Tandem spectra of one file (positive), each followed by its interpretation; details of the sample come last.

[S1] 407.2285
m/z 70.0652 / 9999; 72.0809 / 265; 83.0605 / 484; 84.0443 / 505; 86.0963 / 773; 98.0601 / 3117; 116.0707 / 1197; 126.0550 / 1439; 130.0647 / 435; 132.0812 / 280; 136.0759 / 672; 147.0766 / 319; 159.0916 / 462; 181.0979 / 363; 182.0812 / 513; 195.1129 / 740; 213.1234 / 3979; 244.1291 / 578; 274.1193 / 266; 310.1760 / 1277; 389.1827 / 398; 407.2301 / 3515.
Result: C20H31N4O5+; most likely C20H30N4O5 as [M+H]+. No structure assigned. Eluted at 97 s.
Peaks:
  70.0652 = C4H8N+
  83.0605 = C4H7N2+
  84.0443 = C4H6NO+
  86.0963 = C5H12N+
  98.0601 = C5H8NO+
  116.0707 = C5H10NO2+
  126.0550 = C6H8NO2+
  130.0647 = C9H8N+
  136.0759 = C8H10NO+
  159.0916 = C10H11N2+
  182.0812 = C9H12NO3+
  195.1129 = C10H15N2O2+
  213.1234 = C10H17N2O3+ loss of C10H14N2O2
  244.1291 = C10H18N3O4+ loss of C10H13NO
  310.1760 = C15H24N3O4+ loss of C5H7NO
  407.2301 = precursor
Chance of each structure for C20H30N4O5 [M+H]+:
  O=C(O)C1CCCN1C(=O)C1CCCN1C(=O)C1CCCN1C(=O)C1CCCN1 (in silico) (22%)
  O=C(OC(=O)C1CCCN1C(=O)C1CCCN1)C1CCCN1C(=O)C1CCCN1 (3%)
  not listed (75%)

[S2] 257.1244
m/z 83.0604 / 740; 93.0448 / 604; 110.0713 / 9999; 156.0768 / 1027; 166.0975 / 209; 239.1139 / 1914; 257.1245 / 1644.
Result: C10H17N4O4+; most likely C10H16N4O4 as [M+H]+. No structure assigned. Class: Carboxylic acids and derivatives. Eluted at 130 s.
Peaks:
  83.0604 = C4H7N2+ loss of C6H10N2O4
  93.0448 = C5H5N2+ loss of C5H12N2O4
  110.0713 = C5H8N3+ loss of C5H9NO4
  156.0768 = C6H10N3O2+ loss of C4H7NO2
  239.1139 = C10H15N4O3+ loss of H2O
  257.1245 = precursor
Chance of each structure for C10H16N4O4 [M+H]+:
  Histidylthreonine, CC(O)C(NC(=O)C(N)Cc1c[nH]cn1)C(=O)O (24%)
  Thr-His, CC(O)C(N)C(=O)NC(Cc1cnc[nH]1)C(=O)O (7%)
  not listed (69%)

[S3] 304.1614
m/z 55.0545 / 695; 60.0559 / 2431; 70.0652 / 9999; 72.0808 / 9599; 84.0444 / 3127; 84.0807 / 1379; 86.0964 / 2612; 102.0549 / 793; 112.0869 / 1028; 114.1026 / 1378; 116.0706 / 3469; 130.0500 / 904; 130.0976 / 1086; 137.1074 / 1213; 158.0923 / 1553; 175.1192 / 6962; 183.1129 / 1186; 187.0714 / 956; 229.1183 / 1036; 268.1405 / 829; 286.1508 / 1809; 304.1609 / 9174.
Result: C11H22N5O5+; most likely C11H21N5O5 as [M+H]+. No structure assigned. Eluted at 24 s.
Peaks:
  55.0545 = C4H7+
  70.0652 = C4H8N+
  72.0808 = C4H10N+
  84.0444 = C4H6NO+
  84.0807 = C5H10N+
  86.0964 = C5H12N+
  102.0549 = C4H8NO2+
  112.0869 = C5H10N3+ loss of C6H12N2O5
  114.1026 = C5H12N3+ loss of C6H10N2O5
  116.0706 = C5H10NO2+ loss of C6H12N4O3
  130.0500 = C5H8NO3+ loss of C6H14N4O2
  130.0976 = C5H12N3O+ loss of C6H10N2O4
  137.1074 = C8H13N2+ loss of C3H9N3O5
  158.0923 = C6H12N3O2+ loss of C5H10N2O3
  175.1192 = C6H15N4O2+ loss of C5H7NO3
  183.1129 = C9H15N2O2+ loss of C2H7N3O3
  187.0714 = C7H11N2O4+ loss of C4H11N3O
  229.1183 = C10H17N2O4+ loss of CH5N3O
  268.1405 = C11H18N5O3+ loss of 2 H2O
  286.1508 = C11H20N5O4+ loss of H2O
  304.1609 = precursor
Chance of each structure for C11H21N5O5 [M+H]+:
  gamma-Glutamylarginine, N=C(N)NCCCC(NC(=O)CCC(N)C(=O)O)C(=O)O (10%)
  not listed (90%)

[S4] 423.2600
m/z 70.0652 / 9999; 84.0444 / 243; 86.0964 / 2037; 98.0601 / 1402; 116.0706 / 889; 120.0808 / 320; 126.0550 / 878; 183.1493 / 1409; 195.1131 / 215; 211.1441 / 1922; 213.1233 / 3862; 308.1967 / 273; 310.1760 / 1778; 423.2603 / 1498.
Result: C21H35N4O5+; most likely C21H34N4O5 as [M+H]+. No structure assigned. Class: Polypeptides. Eluted at 131 s.
Peaks:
  70.0652 = C4H8N+
  86.0964 = C5H12N+
  98.0601 = C5H8NO+
  116.0706 = C5H10NO2+
  126.0550 = C6H8NO2+
  183.1493 = C10H19N2O+
  211.1441 = C11H19N2O2+
  213.1233 = C10H17N2O3+
  310.1760 = C15H24N3O4+ loss of C6H11NO
  423.2603 = precursor
Chance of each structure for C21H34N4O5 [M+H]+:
  CC(C)CC(N)C(=O)N1CCCC1C(=O)N1CCCC1C(=O)N1CCCC1C(=O)O (in silico) (12%)
  CCC(C)C(N)C(=O)N1CCCC1C(=O)N1CCCC1C(=O)N1CCCC1C(=O)O (in silico) (9%)
  not listed (79%)

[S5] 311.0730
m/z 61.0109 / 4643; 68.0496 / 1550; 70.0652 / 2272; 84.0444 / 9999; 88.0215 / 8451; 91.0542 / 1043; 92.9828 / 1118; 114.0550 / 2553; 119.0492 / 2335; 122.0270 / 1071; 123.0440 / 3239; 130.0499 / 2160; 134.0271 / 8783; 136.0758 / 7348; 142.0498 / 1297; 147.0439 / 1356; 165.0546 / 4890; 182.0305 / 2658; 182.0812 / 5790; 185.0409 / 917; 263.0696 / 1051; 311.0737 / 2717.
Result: C10H19N2O5S2+; most likely C10H18N2O5S2 as [M+H]+. No structure assigned. Class: Carboxylic acids and derivatives. Eluted at 82 s.
Peaks:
  61.0109 = C2H5S+
  68.0496 = C4H6N+
  70.0652 = C4H8N+
  84.0444 = C4H6NO+
  88.0215 = C3H6NS+
  91.0542 = C7H7+
  114.0550 = C5H8NO2+ loss of C5H11NO3S2
  119.0492 = C8H7O+ loss of C2H12N2O4S2
  122.0270 = C3H8NO2S+ loss of C7H11NO3S
  123.0440 = C7H7O2+ loss of C3H12N2O3S2
  130.0499 = C5H8NO3+ loss of C5H11NO2S2
  134.0271 = C4H8NO2S+ loss of C6H11NO3S
  136.0758 = C8H10NO+ loss of C2H9NO4S2
  142.0498 = C6H8NO3+ loss of C4H11NO2S2
  147.0439 = C9H7O2+ loss of CH12N2O3S2
  165.0546 = C9H9O3+ loss of CH10N2O2S2
  182.0305 = C5H12NO2S2+ loss of C5H7NO3
  182.0812 = C9H12NO3+ loss of CH7NO2S2
  185.0409 = C4H13N2O2S2+ loss of C6H6O3
  263.0696 = C9H15N2O5S+ loss of CH4S
  311.0737 = precursor
Chance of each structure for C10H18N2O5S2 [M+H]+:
  CSCSCC(NC(=O)CCC(N)C(=O)O)C(=O)O (in silico) (22%)
  not listed (78%)

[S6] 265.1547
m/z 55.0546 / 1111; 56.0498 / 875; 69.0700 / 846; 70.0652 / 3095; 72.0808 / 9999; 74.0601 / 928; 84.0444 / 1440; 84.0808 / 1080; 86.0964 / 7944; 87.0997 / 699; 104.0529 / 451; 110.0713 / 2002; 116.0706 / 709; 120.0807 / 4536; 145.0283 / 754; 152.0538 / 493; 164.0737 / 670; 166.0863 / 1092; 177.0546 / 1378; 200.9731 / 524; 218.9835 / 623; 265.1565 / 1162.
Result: C14H21N2O3+; most likely C14H20N2O3 as [M+H]+. No structure assigned. Class: Carboxylic acids and derivatives. Eluted at 134 s.
Peaks:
  55.0546 = C4H7+
  56.0498 = C3H6N+
  69.0700 = C5H9+ loss of C9H12N2O3
  70.0652 = C4H8N+ loss of C10H13NO3
  72.0808 = C4H10N+ loss of C10H11NO3
  74.0601 = C3H8NO+ loss of C11H13NO2
  84.0444 = C4H6NO+ loss of C10H15NO2
  84.0808 = C5H10N+ loss of C9H11NO3
  86.0964 = C5H12N+ loss of C9H9NO3
  116.0706 = C5H10NO2+ loss of C9H11NO
  120.0807 = C8H10N+ loss of C6H11NO3
  145.0283 = C9H5O2+ loss of C5H16N2O
  166.0863 = C9H12NO2+ loss of C5H9NO
  177.0546 = C10H9O3+ loss of C4H12N2
  265.1565 = precursor
Chance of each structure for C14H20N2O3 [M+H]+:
  Valylphenylalanine, CC(C)C(N)C(=O)NC(Cc1ccccc1)C(=O)O (10%)
  not listed (90%)

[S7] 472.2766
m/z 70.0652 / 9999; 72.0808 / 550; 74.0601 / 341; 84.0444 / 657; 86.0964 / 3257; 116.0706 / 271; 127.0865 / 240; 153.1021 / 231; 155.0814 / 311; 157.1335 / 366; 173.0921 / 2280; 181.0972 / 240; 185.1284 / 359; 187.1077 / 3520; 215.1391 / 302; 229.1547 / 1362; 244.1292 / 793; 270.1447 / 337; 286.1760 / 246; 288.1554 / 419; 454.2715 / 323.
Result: C21H38N5O7+; most likely C21H37N5O7 as [M+H]+. No structure assigned. Class: Polypeptides. Eluted at 133 s.
Peaks:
  70.0652 = C4H8N+
  72.0808 = C4H10N+
  84.0444 = C4H6NO+
  86.0964 = C5H12N+
  173.0921 = C7H13N2O3+
  187.1077 = C8H15N2O3+
  229.1547 = C11H21N2O3+
  244.1292 = C10H18N3O4+
  288.1554 = C12H22N3O5+ loss of C9H16N2O2

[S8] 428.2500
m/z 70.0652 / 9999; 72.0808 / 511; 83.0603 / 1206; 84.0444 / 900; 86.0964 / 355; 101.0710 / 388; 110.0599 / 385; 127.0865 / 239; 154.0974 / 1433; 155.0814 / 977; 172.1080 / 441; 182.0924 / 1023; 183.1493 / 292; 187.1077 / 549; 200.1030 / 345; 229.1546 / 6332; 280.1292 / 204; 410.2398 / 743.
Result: C19H34N5O6+; most likely C19H33N5O6 as [M+H]+. No structure assigned. Class: Polypeptides. Eluted at 130 s.
Peaks:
  70.0652 = C4H8N+
  72.0808 = C4H10N+
  83.0603 = C4H7N2+
  84.0444 = C4H6NO+
  154.0974 = C7H12N3O+
  155.0814 = C7H11N2O2+
  172.1080 = C7H14N3O2+
  182.0924 = C8H12N3O2+
  187.1077 = C8H15N2O3+
  229.1546 = C11H21N2O3+ loss of C8H13N3O3
  410.2398 = C19H32N5O5+ loss of H2O

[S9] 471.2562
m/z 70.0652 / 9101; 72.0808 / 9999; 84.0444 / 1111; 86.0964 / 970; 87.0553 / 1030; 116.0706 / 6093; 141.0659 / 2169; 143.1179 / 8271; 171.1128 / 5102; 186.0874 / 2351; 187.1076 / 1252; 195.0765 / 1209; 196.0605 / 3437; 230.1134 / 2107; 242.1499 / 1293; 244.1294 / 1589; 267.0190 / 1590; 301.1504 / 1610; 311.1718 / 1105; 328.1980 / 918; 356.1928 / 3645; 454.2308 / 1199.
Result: C20H35N6O7+; most likely C20H34N6O7 as [M+H]+. No structure assigned. Class: Polypeptides. Eluted at 124 s.
Peaks:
  70.0652 = C4H8N+
  72.0808 = C4H10N+
  84.0444 = C4H6NO+
  86.0964 = C5H12N+
  87.0553 = C3H7N2O+
  116.0706 = C5H10NO2+
  141.0659 = C6H9N2O2+
  143.1179 = C7H15N2O+
  171.1128 = C8H15N2O2+
  186.0874 = C7H12N3O3+
  187.1076 = C8H15N2O3+
  195.0765 = C9H11N2O3+
  196.0605 = C9H10NO4+
  230.1134 = C9H16N3O4+
  242.1499 = C11H20N3O3+
  244.1294 = C10H18N3O4+
  301.1504 = C12H21N4O5+ loss of C8H14N2O2
  311.1718 = C14H23N4O4+ loss of C6H12N2O3
  328.1980 = C14H26N5O4+ loss of C6H9NO3
  356.1928 = C15H26N5O5+ loss of C5H9NO2
  454.2308 = C20H32N5O7+ loss of NH3

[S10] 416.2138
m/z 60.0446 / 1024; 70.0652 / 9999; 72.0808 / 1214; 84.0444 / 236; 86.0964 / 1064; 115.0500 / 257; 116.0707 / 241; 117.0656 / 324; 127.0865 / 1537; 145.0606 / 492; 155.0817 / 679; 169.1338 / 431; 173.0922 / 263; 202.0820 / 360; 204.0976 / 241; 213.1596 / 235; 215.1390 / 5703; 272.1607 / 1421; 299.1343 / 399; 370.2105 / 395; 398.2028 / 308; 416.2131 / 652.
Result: C17H30N5O7+; most likely C17H29N5O7 as [M+H]+. No structure assigned. Class: Polypeptides. Eluted at 117 s.
Peaks:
  60.0446 = C2H6NO+
  70.0652 = C4H8N+
  72.0808 = C4H10N+
  86.0964 = C5H12N+
  127.0865 = C6H11N2O+
  145.0606 = C5H9N2O3+
  155.0817 = C7H11N2O2+
  169.1338 = C9H17N2O+
  215.1390 = C10H19N2O3+
  272.1607 = C12H22N3O4+ loss of C5H8N2O3
  416.2131 = precursor
Chance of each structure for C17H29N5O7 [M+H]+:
  CC(C)C(NC(=O)C1CCCN1C(=O)CNC(=O)CNC(=O)C(N)CO)C(=O)O (in silico) (17%)
  CC(C)C(NC(=O)C1CCCN1C(=O)CNC(=O)C(CO)NC(=O)CN)C(=O)O (in silico) (5%)
  not listed (78%)

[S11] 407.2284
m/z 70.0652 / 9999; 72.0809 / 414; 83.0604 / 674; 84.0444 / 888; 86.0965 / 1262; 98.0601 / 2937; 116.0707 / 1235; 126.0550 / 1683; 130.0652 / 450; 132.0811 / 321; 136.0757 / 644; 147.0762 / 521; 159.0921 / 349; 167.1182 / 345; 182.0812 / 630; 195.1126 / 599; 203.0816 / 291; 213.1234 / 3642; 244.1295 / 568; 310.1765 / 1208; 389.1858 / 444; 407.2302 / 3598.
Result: C20H31N4O5+; most likely C20H30N4O5 as [M+H]+. No structure assigned. Eluted at 67 s.
Peaks:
  70.0652 = C4H8N+
  72.0809 = C4H10N+
  83.0604 = C4H7N2+
  84.0444 = C4H6NO+
  86.0965 = C5H12N+
  98.0601 = C5H8NO+
  116.0707 = C5H10NO2+
  126.0550 = C6H8NO2+
  130.0652 = C9H8N+
  136.0757 = C8H10NO+
  147.0762 = C5H11N2O3+
  182.0812 = C9H12NO3+
  195.1126 = C10H15N2O2+
  213.1234 = C10H17N2O3+ loss of C10H14N2O2
  244.1295 = C10H18N3O4+ loss of C10H13NO
  310.1765 = C15H24N3O4+ loss of C5H7NO
  407.2302 = precursor
Chance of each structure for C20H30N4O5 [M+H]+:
  O=C(O)C1CCCN1C(=O)C1CCCN1C(=O)C1CCCN1C(=O)C1CCCN1 (in silico) (22%)
  O=C(OC(=O)C1CCCN1C(=O)C1CCCN1)C1CCCN1C(=O)C1CCCN1 (3%)
  not listed (75%)

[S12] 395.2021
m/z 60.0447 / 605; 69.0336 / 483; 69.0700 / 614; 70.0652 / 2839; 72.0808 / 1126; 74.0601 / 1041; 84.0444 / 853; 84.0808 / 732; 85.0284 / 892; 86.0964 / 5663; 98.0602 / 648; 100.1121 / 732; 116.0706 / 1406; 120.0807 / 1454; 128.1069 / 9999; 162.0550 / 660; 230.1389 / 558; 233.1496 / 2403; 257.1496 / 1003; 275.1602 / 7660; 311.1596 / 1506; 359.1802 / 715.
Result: Best ion formula, uncertain: C16H31N2O9+. Eluted at 130 s.
Peaks:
  60.0447 = C2H6NO+
  69.0336 = C4H5O+
  69.0700 = C5H9+
  70.0652 = C4H8N+
  72.0808 = C4H10N+
  74.0601 = C3H8NO+
  84.0444 = C4H6NO+
  84.0808 = C5H10N+
  85.0284 = C4H5O2+
  86.0964 = C5H12N+
  98.0602 = C5H8NO+
  100.1121 = C6H14N+
  116.0706 = C5H10NO2+
  120.0807 = C8H10N+
  128.1069 = C7H14NO+
  162.0550 = C9H8NO2+
  230.1389 = C11H20NO4+ loss of C5H11NO5
  233.1496 = C10H21N2O4+ loss of C6H10O5
  257.1496 = C12H21N2O4+ loss of C4H10O5
  275.1602 = C12H23N2O5+ loss of C4H8O4
  311.1596 = C15H23N2O5+ loss of CH8O4
  359.1802 = C16H27N2O7+ loss of 2 H2O

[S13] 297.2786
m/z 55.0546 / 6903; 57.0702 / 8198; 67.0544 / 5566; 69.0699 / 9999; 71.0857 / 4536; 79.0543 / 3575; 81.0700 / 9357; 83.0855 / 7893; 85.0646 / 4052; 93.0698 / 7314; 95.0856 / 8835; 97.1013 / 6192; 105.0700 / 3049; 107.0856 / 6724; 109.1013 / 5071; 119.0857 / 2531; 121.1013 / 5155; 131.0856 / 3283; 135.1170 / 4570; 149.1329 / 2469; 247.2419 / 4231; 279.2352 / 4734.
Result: Formula only (level 4): C19H36O2, [M+H]+. Eluted at 8 s.
Peaks:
  55.0546 = C4H7+
  57.0702 = C4H9+
  67.0544 = C5H7+
  69.0699 = C5H9+
  71.0857 = C5H11+
  79.0543 = C6H7+
  81.0700 = C6H9+
  83.0855 = C6H11+
  85.0646 = C5H9O+
  93.0698 = C7H9+
  95.0856 = C7H11+
  97.1013 = C7H13+
  105.0700 = C8H9+ loss of C11H28O2
  107.0856 = C8H11+ loss of C11H26O2
  109.1013 = C8H13+ loss of C11H24O2
  119.0857 = C9H11+ loss of C10H26O2
  121.1013 = C9H13+ loss of C10H24O2
  135.1170 = C10H15+ loss of C9H22O2
  149.1329 = C11H17+ loss of C8H20O2
  247.2419 = C18H31+ loss of CH6O2

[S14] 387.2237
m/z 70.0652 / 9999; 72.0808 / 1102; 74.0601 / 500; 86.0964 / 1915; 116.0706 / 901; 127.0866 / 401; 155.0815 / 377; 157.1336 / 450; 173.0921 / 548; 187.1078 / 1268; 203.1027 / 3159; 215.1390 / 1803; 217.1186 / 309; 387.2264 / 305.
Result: C17H31N4O6+; most likely C17H30N4O6 as [M+H]+. No structure assigned. Eluted at 126 s.
Peaks:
  70.0652 = C4H8N+
  72.0808 = C4H10N+
  74.0601 = C3H8NO+
  86.0964 = C5H12N+
  116.0706 = C5H10NO2+
  127.0866 = C6H11N2O+
  157.1336 = C8H17N2O+
  173.0921 = C7H13N2O3+
  187.1078 = C8H15N2O3+
  203.1027 = C8H15N2O4+ loss of C9H16N2O2
  215.1390 = C10H19N2O3+ loss of C7H12N2O3
  387.2264 = precursor

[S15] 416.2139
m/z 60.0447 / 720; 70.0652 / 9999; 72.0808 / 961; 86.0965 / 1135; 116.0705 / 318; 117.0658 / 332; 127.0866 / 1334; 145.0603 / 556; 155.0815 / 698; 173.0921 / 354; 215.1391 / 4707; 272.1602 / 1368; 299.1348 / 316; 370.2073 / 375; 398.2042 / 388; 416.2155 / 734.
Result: C17H30N5O7+; most likely C17H29N5O7 as [M+H]+. No structure assigned. Class: Polypeptides. Eluted at 97 s.
Peaks:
  60.0447 = C2H6NO+
  70.0652 = C4H8N+
  72.0808 = C4H10N+
  86.0965 = C5H12N+
  127.0866 = C6H11N2O+
  145.0603 = C5H9N2O3+
  155.0815 = C7H11N2O2+
  215.1391 = C10H19N2O3+
  272.1602 = C12H22N3O4+ loss of C5H8N2O3
  416.2155 = precursor
Chance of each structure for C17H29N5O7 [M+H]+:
  CC(C)C(NC(=O)C1CCCN1C(=O)CNC(=O)CNC(=O)C(N)CO)C(=O)O (in silico) (17%)
  CC(C)C(NC(=O)C1CCCN1C(=O)CNC(=O)C(CO)NC(=O)CN)C(=O)O (in silico) (5%)
  not listed (78%)

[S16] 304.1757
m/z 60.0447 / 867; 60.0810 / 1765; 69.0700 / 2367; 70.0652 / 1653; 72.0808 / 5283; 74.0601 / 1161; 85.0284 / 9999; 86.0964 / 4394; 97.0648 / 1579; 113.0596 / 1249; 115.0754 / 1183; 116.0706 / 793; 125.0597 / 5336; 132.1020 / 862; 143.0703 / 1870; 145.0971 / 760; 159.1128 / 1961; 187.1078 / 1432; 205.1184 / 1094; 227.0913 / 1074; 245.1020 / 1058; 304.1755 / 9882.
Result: acylcarnitine; CAR 7:1;O2; C14H25NO6; [M+H]+. Eluted at 128 s.
Peaks:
  60.0447 = C2H6NO+
  60.0810 = C3H10N+
  69.0700 = C5H9+
  70.0652 = C4H8N+
  72.0808 = C4H10N+
  74.0601 = C3H8NO+
  85.0284 = C4H5O2+
  86.0964 = C5H12N+
  97.0648 = C6H9O+
  113.0596 = C6H9O2+ loss of C8H17NO4
  115.0754 = C6H11O2+ loss of C8H15NO4
  116.0706 = C5H10NO2+ loss of C9H16O4
  125.0597 = C7H9O2+ loss of C7H17NO4
  132.1020 = C6H14NO2+ loss of C8H12O4
  143.0703 = C7H11O3+ loss of C7H15NO3
  227.0913 = C11H15O5+ loss of C3H11NO
  245.1020 = C11H17O6+ loss of C3H9N
  304.1755 = precursor

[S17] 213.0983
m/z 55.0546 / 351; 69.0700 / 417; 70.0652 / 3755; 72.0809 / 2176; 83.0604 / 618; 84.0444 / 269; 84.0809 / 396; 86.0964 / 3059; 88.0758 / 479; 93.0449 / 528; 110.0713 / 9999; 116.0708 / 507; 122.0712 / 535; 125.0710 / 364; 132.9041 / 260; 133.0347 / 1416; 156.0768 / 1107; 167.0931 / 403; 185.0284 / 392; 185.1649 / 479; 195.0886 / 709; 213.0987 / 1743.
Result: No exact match. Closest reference: histidyl-dl-valine, CC(C)C(NC(=O)C(N)Cc1cnc[nH]1)C(=O)O ([M+H]+ 255.1452), shifted by -42.0470 (-C3H6). 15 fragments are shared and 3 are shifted. That gives C8H12N4O3 ([M+H]+). The formula is firmer than the structure. Eluted at 69 s.
Peaks:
  55.0546 = C4H7+ loss of C4H6N4O3
  69.0700 = C5H9+ loss of C3H4N4O3
  70.0652 = C4H8N+ loss of C4H5N3O3
  72.0809 = C4H10N+ loss of C4H3N3O3
  83.0604 = C4H7N2+ loss of C4H6N2O3
  84.0444 = C4H6NO+ loss of C4H7N3O2
  84.0809 = C5H10N+ loss of C3H3N3O3
  86.0964 = C5H12N+ loss of C3HN3O3
  93.0449 = C5H5N2+ loss of C3H8N2O3
  110.0713 = C5H8N3+ loss of C3H5NO3
  116.0708 = C5H10NO2+ loss of C3H3N3O
  122.0712 = C6H8N3+ loss of C2H5NO3
  156.0768 = C6H10N3O2+ loss of C2H3NO
  167.0931 = C7H11N4O+ loss of CH2O2
  195.0886 = C8H11N4O2+ loss of H2O
  213.0987 = precursor

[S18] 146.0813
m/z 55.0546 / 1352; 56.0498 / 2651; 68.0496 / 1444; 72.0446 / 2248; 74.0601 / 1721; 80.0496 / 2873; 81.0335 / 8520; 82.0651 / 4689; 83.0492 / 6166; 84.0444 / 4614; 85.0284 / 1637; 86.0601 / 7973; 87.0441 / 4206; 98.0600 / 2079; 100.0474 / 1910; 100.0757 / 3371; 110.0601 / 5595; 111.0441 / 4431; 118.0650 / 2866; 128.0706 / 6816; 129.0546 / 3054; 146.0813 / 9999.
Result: The ion is C6H12NO3+. Eluted at 33 s.
Peaks:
  55.0546 = C4H7+ loss of C2H5NO3
  56.0498 = C3H6N+ loss of C3H6O3
  68.0496 = C4H6N+ loss of C2H6O3
  72.0446 = C3H6NO+ loss of C3H6O2
  74.0601 = C3H8NO+ loss of C3H4O2
  80.0496 = C5H6N+ loss of CH6O3
  81.0335 = C5H5O+ loss of CH7NO2
  82.0651 = C5H8N+ loss of CH2O2 + H2O
  83.0492 = C5H7O+ loss of CH5NO2
  84.0444 = C4H6NO+ loss of C2H6O2
  85.0284 = C4H5O2+ loss of C2H7NO
  86.0601 = C4H8NO+ loss of C2H4O2
  87.0441 = C4H7O2+ loss of C2H5NO
  98.0600 = C5H8NO+ loss of CH4O2
  100.0757 = C5H10NO+ loss of CH2O2
  110.0601 = C6H8NO+ loss of 2 H2O
  111.0441 = C6H7O2+ loss of H2O + NH3
  128.0706 = C6H10NO2+ loss of H2O
  129.0546 = C6H9O3+ loss of NH3
  146.0813 = precursor

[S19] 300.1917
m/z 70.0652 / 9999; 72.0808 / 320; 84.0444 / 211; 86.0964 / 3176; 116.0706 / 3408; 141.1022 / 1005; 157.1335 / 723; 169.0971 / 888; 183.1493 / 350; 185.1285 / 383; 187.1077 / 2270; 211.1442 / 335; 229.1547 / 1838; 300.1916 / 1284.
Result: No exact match. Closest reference: diprotin A, CCC(C)C(N)C(=O)N1CCCC1C(=O)NC(C(=O)O)C(C)CC ([M+H]+ 342.2387), shifted by -42.0470 (-C3H6). 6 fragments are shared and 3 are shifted. So [M+H]+ of C14H25N3O4. Treat the relationship as a lead only. Eluted at 133 s.
Peaks:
  70.0652 = C4H8N+
  72.0808 = C4H10N+
  84.0444 = C4H6NO+
  86.0964 = C5H12N+
  116.0706 = C5H10NO2+ loss of C9H16N2O2
  141.1022 = C7H13N2O+ loss of C7H13NO3
  169.0971 = C8H13N2O2+ loss of C6H13NO2
  183.1493 = C10H19N2O+ loss of C4H7NO3
  187.1077 = C8H15N2O3+ loss of C6H11NO
  211.1442 = C11H19N2O2+ loss of C3H7NO2
  229.1547 = C11H21N2O3+ loss of C3H5NO
  300.1916 = precursor

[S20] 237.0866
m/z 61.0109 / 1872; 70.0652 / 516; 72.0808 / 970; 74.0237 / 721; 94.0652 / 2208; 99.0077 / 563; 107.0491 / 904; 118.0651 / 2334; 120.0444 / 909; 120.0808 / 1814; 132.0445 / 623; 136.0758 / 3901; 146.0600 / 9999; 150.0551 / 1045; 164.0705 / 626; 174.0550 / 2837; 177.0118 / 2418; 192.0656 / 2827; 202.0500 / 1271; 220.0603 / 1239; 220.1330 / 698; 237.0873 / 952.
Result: Formylkynurenine, C11H12N2O4, [M+H]+, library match (level 2). SMILES c1cccc(NC=O)c1C(=O)CC(N)C(=O)O Regioisomers cannot be ruled out by MS2. Class: Organooxygen compounds. Eluted at 38 s.
Peaks:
  70.0652 = C4H8N+ loss of C7H5NO4
  74.0237 = C2H4NO2+ loss of C9H9NO2
  94.0652 = C6H8N+ loss of C5H5NO4
  99.0077 = C4H3O3+ loss of C7H10N2O
  118.0651 = C8H8N+ loss of C3H5NO4
  120.0444 = C7H6NO+ loss of C4H7NO3
  132.0445 = C8H6NO+ loss of C3H7NO3
  136.0758 = C8H10NO+ loss of C3H3NO3
  146.0600 = C9H8NO+ loss of C2H5NO3
  150.0551 = C8H8NO2+ loss of C3H5NO2
  164.0705 = C9H10NO2+ loss of C2H3NO2
  174.0550 = C10H8NO2+ loss of CH5NO2
  192.0656 = C10H10NO3+ loss of CH3NO
  202.0500 = C11H8NO3+ loss of H2O + NH3
  220.0603 = C11H10NO4+ loss of NH3
  237.0873 = precursor

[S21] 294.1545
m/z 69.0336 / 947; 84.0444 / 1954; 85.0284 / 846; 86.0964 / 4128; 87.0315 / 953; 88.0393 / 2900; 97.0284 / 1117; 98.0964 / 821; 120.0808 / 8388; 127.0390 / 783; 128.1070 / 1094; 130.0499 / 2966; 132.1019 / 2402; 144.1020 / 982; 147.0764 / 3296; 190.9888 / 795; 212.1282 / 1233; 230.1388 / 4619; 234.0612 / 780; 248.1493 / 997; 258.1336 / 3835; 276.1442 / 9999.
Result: C12H24NO7+; most likely C12H23NO7 as [M+H]+. No structure assigned. Class: Carboxylic acids and derivatives. Eluted at 41 s.
Peaks:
  69.0336 = C4H5O+
  84.0444 = C4H6NO+
  85.0284 = C4H5O2+
  86.0964 = C5H12N+
  88.0393 = C3H6NO2+
  97.0284 = C5H5O2+ loss of C7H19NO5
  98.0964 = C6H12N+ loss of C6H12O7
  120.0808 = C8H10N+ loss of C4H14O7
  127.0390 = C6H7O3+ loss of C6H17NO4
  128.1070 = C7H14NO+ loss of C5H10O6
  130.0499 = C5H8NO3+ loss of C7H16O4
  132.1019 = C6H14NO2+ loss of C6H10O5
  144.1020 = C7H14NO2+ loss of C5H10O5
  212.1282 = C11H18NO3+ loss of CH6O4
  230.1388 = C11H20NO4+ loss of CH2O2 + H2O
  248.1493 = C11H22NO5+ loss of CH2O2
  258.1336 = C12H20NO5+ loss of 2 H2O
  276.1442 = C12H22NO6+ loss of H2O
Chance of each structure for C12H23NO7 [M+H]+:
  CC(C)CC(NC(C=O)C(O)C(O)C(O)CO)C(=O)O (7%)
  CC(C)CC(NCC(=O)C(O)C(O)C(O)CO)C(=O)O (6%)
  not listed (87%)

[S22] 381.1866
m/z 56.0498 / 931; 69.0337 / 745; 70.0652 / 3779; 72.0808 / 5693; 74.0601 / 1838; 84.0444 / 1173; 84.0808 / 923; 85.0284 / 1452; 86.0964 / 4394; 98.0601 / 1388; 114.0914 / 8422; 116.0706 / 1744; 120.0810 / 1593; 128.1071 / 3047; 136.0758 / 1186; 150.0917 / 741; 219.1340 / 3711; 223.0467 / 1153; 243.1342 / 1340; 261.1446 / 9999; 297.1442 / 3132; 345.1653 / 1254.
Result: C15H29N2O9+; most likely C15H28N2O9 as [M+H]+. No structure assigned. Eluted at 53 s.
Peaks:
  56.0498 = C3H6N+
  69.0337 = C4H5O+
  70.0652 = C4H8N+
  72.0808 = C4H10N+
  74.0601 = C3H8NO+
  84.0444 = C4H6NO+
  84.0808 = C5H10N+
  85.0284 = C4H5O2+
  86.0964 = C5H12N+
  98.0601 = C5H8NO+
  114.0914 = C6H12NO+
  116.0706 = C5H10NO2+
  120.0810 = C8H10N+
  128.1071 = C7H14NO+
  136.0758 = C8H10NO+
  150.0917 = C9H12NO+
  219.1340 = C9H19N2O4+ loss of C6H10O5
  243.1342 = C11H19N2O4+ loss of C4H10O5
  261.1446 = C11H21N2O5+ loss of C4H8O4
  297.1442 = C14H21N2O5+ loss of CH8O4
  345.1653 = C15H25N2O7+ loss of 2 H2O

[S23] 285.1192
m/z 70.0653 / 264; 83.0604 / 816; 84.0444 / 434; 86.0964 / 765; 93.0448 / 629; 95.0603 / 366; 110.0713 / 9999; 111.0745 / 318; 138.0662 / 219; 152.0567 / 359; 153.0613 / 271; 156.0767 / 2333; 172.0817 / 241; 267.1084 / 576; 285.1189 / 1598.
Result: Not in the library, but it fragments like N-Acetylhistidine (CC(=O)NC(Cc1cnc[nH]1)C(=O)O) offset by +87.0320 = +C3H5NO2. (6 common, 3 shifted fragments) So [M+H]+ of C11H16N4O5. The formula is firmer than the structure. Eluted at 20 s.
Peaks:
  83.0604 = C4H7N2+
  93.0448 = C5H5N2+ loss of C6H12N2O5
  95.0603 = C5H7N2+ loss of C6H10N2O5
  110.0713 = C5H8N3+ loss of C6H9NO5
  156.0767 = C6H10N3O2+ loss of C5H7NO3
  267.1084 = C11H15N4O4+ loss of H2O
  285.1189 = precursor

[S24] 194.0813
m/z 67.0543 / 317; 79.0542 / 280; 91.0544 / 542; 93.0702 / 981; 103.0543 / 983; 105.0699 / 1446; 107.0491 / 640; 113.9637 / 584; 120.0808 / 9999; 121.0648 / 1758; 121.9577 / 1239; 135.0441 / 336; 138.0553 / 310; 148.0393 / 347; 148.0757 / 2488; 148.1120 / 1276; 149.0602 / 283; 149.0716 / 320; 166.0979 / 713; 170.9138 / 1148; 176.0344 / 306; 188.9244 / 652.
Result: C10H12NO3+; most likely C10H11NO3 as [M+H]+. No structure assigned. Eluted at 8 s.
Peaks:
  91.0544 = C7H7+ loss of C3H5NO3
  93.0702 = C7H9+ loss of C3H3NO3
  103.0543 = C8H7+ loss of C2H5NO3
  105.0699 = C8H9+ loss of C2H3NO3
  107.0491 = C7H7O+ loss of C3H5NO2
  120.0808 = C8H10N+ loss of C2H2O3
  121.0648 = C8H9O+ loss of C2H3NO2
  148.0757 = C9H10NO+ loss of CH2O2
Chance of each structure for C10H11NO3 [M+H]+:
  N-Formyl-phenylalanine, O=CNC(Cc1ccccc1)C(=O)O (44%)
  not listed (56%)

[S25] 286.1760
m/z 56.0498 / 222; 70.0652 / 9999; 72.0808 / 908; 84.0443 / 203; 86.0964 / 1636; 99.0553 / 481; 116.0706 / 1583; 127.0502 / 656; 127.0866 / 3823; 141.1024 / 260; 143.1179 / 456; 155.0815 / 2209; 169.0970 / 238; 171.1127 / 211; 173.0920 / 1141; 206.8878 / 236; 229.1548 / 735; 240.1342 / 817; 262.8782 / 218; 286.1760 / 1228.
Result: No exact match. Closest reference: diprotin A, CCC(C)C(N)C(=O)N1CCCC1C(=O)NC(C(=O)O)C(C)CC ([M+H]+ 342.2387), shifted by -56.0626 (-C4H8). (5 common, 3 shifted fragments) So [M+H]+ of C13H23N3O4. The formula is firmer than the structure. Eluted at 119 s.
Peaks:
  70.0652 = C4H8N+
  72.0808 = C4H10N+
  84.0443 = C4H6NO+
  86.0964 = C5H12N+
  116.0706 = C5H10NO2+ loss of C8H14N2O2
  127.0866 = C6H11N2O+ loss of C7H13NO3
  155.0815 = C7H11N2O2+ loss of C6H13NO2
  173.0920 = C7H13N2O3+ loss of C6H11NO
  229.1548 = C11H21N2O3+ loss of C2H3NO
  286.1760 = precursor

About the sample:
Species: Mus musculus
Acquired on: Q Exactive
Study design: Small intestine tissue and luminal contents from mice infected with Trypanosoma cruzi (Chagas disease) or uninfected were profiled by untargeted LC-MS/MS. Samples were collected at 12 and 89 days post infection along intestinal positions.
Material: small intestine contents
Treatment: uninfected control
Time: 12 days post infection
Method: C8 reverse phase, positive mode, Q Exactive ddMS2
Project: Mice GIMap Small-Intestine Positive
